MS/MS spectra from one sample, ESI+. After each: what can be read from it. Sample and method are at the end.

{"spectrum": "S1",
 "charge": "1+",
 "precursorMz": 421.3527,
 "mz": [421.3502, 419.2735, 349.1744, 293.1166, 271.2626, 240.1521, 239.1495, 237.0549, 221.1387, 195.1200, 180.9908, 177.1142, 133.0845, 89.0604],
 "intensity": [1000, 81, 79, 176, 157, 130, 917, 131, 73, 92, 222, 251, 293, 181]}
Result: C23H49O6+; most likely C23H48O6 as [M+H]+. No structure assigned. Estimated probability 0.94. It comes off at 6.9 min.
Chance of each structure for C23H48O6 [M+H]+: 0.16 2-[2-[2-[2-(2-tridecoxyethoxy)ethoxy]ethoxy]ethoxy]ethanol, CCCCCCCCCCCCCOCCOCCOCCOCCOCCO | 0.04 CC(C)CCCCCCCCCCOCCOCCOCCOCCOCCO | 0.80 other
Peak assignments: m/z 421.3502 precursor | m/z 271.2626 C17H35O2+ (loss of C6H14O4) | m/z 239.1495 C10H23O6+ (loss of C13H26)

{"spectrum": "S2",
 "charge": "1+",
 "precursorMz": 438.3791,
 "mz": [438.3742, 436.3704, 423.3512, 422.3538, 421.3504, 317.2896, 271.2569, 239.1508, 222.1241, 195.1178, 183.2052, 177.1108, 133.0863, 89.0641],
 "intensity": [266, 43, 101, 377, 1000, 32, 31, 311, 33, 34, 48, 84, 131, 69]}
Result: C23H52NO6+; most likely C23H48O6 as [M+NH4]+. No structure assigned. Estimated probability 0.93. It comes off at 6.9 min.
Chance of each structure for C23H48O6 [M+NH4]+: 0.37 2-[2-[2-[2-(2-tridecoxyethoxy)ethoxy]ethoxy]ethoxy]ethanol, CCCCCCCCCCCCCOCCOCCOCCOCCOCCO | 0.03 CCCCCCCCCCC(C)COCCOCCOCCOCCOCCO (in silico) | 0.60 other
Peak assignments: m/z 438.3742 precursor | m/z 421.3504 C23H49O6+ (loss of NH3) | m/z 239.1508 C10H23O6+ (loss of C13H29N)

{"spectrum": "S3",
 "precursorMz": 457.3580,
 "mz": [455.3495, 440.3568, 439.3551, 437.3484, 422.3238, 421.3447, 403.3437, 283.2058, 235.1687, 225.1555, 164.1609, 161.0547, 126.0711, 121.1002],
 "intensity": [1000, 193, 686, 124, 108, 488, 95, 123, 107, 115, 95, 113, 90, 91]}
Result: Unknown. It comes off at 7.3 min.

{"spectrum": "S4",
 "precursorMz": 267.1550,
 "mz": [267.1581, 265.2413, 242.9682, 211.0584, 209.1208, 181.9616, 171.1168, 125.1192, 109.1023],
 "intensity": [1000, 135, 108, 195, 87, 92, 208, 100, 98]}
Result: No annotation. It comes off at 7.3 min.

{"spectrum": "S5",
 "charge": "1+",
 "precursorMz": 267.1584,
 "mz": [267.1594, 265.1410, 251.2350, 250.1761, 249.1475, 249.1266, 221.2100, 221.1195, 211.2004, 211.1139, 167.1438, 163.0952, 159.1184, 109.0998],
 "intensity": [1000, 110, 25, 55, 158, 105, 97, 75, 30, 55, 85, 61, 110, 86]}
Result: Ion formula C15H23O4+; adduct and structure open. Estimated probability 0.93. It comes off at 7.4 min.
Peak assignments: m/z 267.1594 precursor | m/z 249.1475 C15H21O3+ (loss of H2O) | m/z 221.1195 C13H17O3+ (loss of C2H6O) | m/z 167.1438 C11H19O+ (loss of C4H4O3) | m/z 163.0952 C7H15O4+ (loss of C8H8) | m/z 159.1184 C12H15+ (loss of C3H8O4) | m/z 109.0998 C8H13+ (loss of C7H10O4)

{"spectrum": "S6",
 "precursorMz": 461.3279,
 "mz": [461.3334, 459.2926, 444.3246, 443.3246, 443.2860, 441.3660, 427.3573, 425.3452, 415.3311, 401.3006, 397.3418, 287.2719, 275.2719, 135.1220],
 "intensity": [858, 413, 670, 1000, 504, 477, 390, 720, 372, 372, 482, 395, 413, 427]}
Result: Unassigned. It comes off at 7.6 min.

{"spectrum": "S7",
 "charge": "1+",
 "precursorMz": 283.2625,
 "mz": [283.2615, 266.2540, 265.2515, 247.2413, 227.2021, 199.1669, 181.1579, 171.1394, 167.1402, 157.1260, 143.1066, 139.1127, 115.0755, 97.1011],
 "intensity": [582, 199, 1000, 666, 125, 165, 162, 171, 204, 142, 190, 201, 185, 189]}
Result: Ion formula C18H35O2+; adduct and structure open. Estimated probability 1.00. It comes off at 7.7 min.
Peak assignments: m/z 283.2615 precursor | m/z 265.2515 C18H33O+ (loss of H2O) | m/z 247.2413 C18H31+ (loss of 2 H2O) | m/z 227.2021 C14H27O2+ (loss of C4H8) | m/z 181.1579 C12H21O+ (loss of C6H14O) | m/z 171.1394 C10H19O2+ (loss of C8H16) | m/z 143.1066 C8H15O2+ (loss of C10H20) | m/z 139.1127 C9H15O+ (loss of C9H20O) | m/z 115.0755 C6H11O2+ (loss of C12H24) | m/z 97.1011 C7H13+ (loss of C11H22O2)

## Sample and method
Organism: Homo sapiens
Instrument: maXis
Method: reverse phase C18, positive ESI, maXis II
Clinical group: deceased
Treatment: decomposition of donor body outdoors
Material: skin swab
Extract: 80% methanol
Dataset: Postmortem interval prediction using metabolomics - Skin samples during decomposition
